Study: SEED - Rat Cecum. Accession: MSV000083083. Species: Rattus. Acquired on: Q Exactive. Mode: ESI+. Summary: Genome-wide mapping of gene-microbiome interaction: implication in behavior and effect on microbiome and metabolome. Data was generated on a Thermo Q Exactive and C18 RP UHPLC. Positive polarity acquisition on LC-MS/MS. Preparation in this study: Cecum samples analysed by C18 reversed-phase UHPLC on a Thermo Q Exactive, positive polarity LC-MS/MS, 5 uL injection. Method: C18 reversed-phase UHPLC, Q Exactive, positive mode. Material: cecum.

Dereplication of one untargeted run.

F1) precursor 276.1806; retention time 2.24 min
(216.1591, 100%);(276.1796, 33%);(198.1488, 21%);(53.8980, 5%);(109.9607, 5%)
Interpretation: Composition C13H26NO5+; not identified further.
Assigned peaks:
198.1488 C11H20NO2+
216.1591 C11H22NO3+
276.1796 precursor

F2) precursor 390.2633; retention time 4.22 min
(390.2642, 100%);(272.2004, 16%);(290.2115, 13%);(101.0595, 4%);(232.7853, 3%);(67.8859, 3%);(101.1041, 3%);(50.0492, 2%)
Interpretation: Composition C23H36NO4+; not identified further.
Assigned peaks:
101.0595 C5H9O2+
272.2004 C18H26NO+
290.2115 C18H28NO2+
390.2642 precursor

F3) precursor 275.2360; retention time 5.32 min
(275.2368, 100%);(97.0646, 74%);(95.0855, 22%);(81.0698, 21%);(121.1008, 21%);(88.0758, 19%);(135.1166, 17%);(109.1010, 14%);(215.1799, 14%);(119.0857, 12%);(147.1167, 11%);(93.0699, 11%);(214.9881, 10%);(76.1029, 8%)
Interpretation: Composition C19H31O+; not identified further. Likely class: Steroids and steroid derivatives.
Ranked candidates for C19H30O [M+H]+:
Androstenol, CC12C=CCC1C1CCC3CC(O)CCC3(C)C1CC2: 30%
CC12CCC3C(CCC4CCCCC43C)C1CC(=O)C2: 11%
CC12CCC3C(CCC4CCCCC43C)C1CC=C2O: 8%
CC12CCCC1C1CCC3CCC(=O)CC3(C)C1CC2: 3%
not listed: 48%
Assigned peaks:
81.0698 C6H9+
93.0699 C7H9+
95.0855 C7H11+
97.0646 C6H9O+
109.1010 C8H13+
119.0857 C9H11+
121.1008 C9H13+
135.1166 C10H15+
147.1167 C11H15+
215.1799 C16H23+
275.2368 precursor

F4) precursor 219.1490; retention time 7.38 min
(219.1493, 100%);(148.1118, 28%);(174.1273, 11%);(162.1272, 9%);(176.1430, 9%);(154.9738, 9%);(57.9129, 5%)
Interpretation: Ion C13H19N2O+, likely [M+H]+ of C13H18N2O; structure open.
Assigned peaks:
148.1118 C10H14N+
162.1272 C11H16N+
174.1273 C12H16N+
176.1430 C12H18N+
219.1493 precursor

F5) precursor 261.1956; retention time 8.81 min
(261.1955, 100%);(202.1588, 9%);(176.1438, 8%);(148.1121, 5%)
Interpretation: Composition C16H25N2O+; not identified further.
Ranked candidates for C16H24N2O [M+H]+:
CC(=O)NCCCCCNCC=Cc1ccccc1: 12%
CC1CC2CC3=C(CCC(=O)N3)C3(C1)NCCCC23: 4%
not listed: 84%
Assigned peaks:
148.1121 C10H14N+
176.1438 C12H18N+
202.1588 C14H20N+
261.1955 precursor

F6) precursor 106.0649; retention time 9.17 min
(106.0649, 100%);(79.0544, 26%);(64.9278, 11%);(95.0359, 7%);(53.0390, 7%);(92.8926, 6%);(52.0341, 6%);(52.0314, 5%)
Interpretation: Composition C7H8N+; not identified further.
Assigned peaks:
53.0390 C4H5+
79.0544 C6H7+
106.0649 precursor

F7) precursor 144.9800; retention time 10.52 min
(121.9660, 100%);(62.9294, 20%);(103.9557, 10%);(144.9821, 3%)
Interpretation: Unassigned.

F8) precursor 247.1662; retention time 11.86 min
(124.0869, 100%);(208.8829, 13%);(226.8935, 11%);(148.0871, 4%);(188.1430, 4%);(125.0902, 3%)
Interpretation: Composition C12H19N6+; not identified further. Another ion of the same compound would help confirm this.
Assigned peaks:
124.0869 C6H10N3+
148.0871 C8H10N3+
